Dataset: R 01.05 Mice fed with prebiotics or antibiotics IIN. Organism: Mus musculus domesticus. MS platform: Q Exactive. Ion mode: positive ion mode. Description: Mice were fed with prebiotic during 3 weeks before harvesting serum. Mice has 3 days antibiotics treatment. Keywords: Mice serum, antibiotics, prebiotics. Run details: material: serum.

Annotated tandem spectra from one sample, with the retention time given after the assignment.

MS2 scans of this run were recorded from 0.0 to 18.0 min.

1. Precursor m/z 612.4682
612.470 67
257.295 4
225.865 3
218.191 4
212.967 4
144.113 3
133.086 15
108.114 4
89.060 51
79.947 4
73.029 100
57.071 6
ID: Likely formula C31H62O10 ([M+NH4]+, ion C31H66NO10+). Confidence 0.94. Retention 14.40 min.
Assigned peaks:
612.470 = precursor
133.086 = C6H13O3+
89.060 = C4H9O2+
73.029 = C3H5O2+
57.071 = C4H9+

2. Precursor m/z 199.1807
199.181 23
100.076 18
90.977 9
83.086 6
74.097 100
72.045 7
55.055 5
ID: Likely formula C11H22N2O ([M+H]+, ion C11H23N2O+). Likely class: Organic carbonic acids and derivatives. Confidence 0.95. Retention 15.22 min.
Candidates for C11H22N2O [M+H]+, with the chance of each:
3-cyclohexyl-1,1-diethylurea, CCN(CC)C(=O)NC1CCCCC1, p=20%
other, p=80%
Assigned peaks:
199.181 = precursor
100.076 = C5H10NO+ (loss of C6H13N)
83.086 = C6H11+
74.097 = C4H12N+
72.045 = C3H6NO+
55.055 = C4H7+

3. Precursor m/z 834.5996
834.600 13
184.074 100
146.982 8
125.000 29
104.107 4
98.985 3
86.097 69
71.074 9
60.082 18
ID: [M+H]+ of PC 40:6, C48H84NO8P. Confidence 0.98. Retention 14.79 min.
Assigned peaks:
834.600 = precursor
184.074 = C9H12O4+•
125.000 = C2H6O4P+
86.097 = C5H12N+
60.082 = C3H10N+

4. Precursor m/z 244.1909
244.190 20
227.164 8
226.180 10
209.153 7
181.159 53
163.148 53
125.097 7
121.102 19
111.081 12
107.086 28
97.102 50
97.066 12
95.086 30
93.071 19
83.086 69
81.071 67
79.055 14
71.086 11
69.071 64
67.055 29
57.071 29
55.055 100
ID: Composition C13H26NO3+; not identified further. Likely class: Fatty Acyls. Confidence 1.00. Retention 14.58 min.
Assigned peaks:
244.190 = precursor
125.097 = C8H13O+
121.102 = C9H13+
111.081 = C7H11O+
107.086 = C8H11+
97.102 = C7H13+
97.066 = C6H9O+
95.086 = C7H11+
93.071 = C7H9+
83.086 = C6H11+
81.071 = C6H9+
79.055 = C6H7+
71.086 = C5H11+
69.071 = C5H9+
67.055 = C5H7+
57.071 = C4H9+
55.055 = C4H7+

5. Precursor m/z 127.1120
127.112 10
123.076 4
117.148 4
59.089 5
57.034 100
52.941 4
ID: Likely formula C8H14O ([M+H]+, ion C8H15O+). Confidence 0.93. Retention 14.45 min.
Assigned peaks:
127.112 = precursor
57.034 = C3H5O+ (loss of C5H10)

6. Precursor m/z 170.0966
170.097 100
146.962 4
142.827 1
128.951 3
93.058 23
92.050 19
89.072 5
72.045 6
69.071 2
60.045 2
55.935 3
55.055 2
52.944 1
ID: Composition C12H12N+; not identified further. Confidence 1.00. Retention 14.47 min.
Assigned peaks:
170.097 = precursor
93.058 = C6H7N+•
92.050 = C6H6N+ (loss of C6H6)
55.055 = C4H7+

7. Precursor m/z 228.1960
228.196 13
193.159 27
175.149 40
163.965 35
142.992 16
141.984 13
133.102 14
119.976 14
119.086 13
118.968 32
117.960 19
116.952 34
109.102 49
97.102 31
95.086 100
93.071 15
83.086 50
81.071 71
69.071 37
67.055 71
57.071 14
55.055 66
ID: Composition C13H26NO2+; not identified further. Confidence 0.98. Retention 14.60 min.
Assigned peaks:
228.196 = precursor
193.159 = C13H21O+ (loss of H2O + NH3)
175.149 = C13H19+ (loss of 2 H2O + NH3)
133.102 = C10H13+ (loss of C3H13NO2)
119.086 = C9H11+
109.102 = C8H13+
97.102 = C7H13+
95.086 = C7H11+
93.071 = C7H9+
83.086 = C6H11+
81.071 = C6H9+
69.071 = C5H9+
67.055 = C5H7+
57.071 = C4H9+
55.055 = C4H7+
